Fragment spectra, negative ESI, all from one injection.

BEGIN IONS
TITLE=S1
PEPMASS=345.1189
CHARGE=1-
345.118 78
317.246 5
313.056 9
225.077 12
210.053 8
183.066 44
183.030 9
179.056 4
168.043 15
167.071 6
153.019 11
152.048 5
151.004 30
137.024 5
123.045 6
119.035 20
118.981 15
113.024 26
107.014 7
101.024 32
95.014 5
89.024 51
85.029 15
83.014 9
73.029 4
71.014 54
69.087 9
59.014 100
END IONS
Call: Ion formula C15H21O9-; adduct and structure open. Estimated probability 1.00. CE 27.5.
Peak formulas, by exact mass: 59.014: C2H3O2-; 71.014: C3H3O2-; 73.029: C3H5O2-; 83.014: C4H3O2-; 85.029: C4H5O2-; 89.024: C3H5O3-; 95.014: C5H3O2-; 101.024: C4H5O3-; 113.024: C5H5O3-; 119.035: C4H7O4-; 123.045: C7H7O2-; 137.024: C7H5O3-; 153.019: C7H5O4-; 167.071: C9H11O3-; 168.043: C8H8O4-•; 179.056: C6H11O6-; 183.030: C8H7O5-; 183.066: C9H11O4-; 225.077: C11H13O5-; 345.118: C15H21O9- (precursor)

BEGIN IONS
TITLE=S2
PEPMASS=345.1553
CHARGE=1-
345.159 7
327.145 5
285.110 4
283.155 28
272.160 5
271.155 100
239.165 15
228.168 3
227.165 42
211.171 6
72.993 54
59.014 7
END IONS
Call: Ion formula C16H25O8-; adduct and structure open. Estimated probability 0.99. CE 27.5.
Peak formulas, by exact mass: 59.014: C2H3O2-; 72.993: C2HO3-; 211.171: C13H23O2-; 227.165: C13H23O3-; 239.165: C14H23O3-; 271.155: C14H23O5- loss of C2H2O3; 283.155: C15H23O5- loss of CH2O3; 327.145: C16H23O7- loss of H2O; 345.159: C16H25O8- (precursor)

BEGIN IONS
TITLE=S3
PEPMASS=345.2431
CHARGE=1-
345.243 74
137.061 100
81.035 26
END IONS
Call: Ion formula C22H33O3-; adduct and structure open. Estimated probability 0.94. CE 27.5.
Peak formulas, by exact mass: 81.035: C5H5O-; 137.061: C8H9O2-; 345.243: C22H33O3- (precursor)

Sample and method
Organism listed for the study: Ardisia japonica
Instrument: Q Exactive
Study: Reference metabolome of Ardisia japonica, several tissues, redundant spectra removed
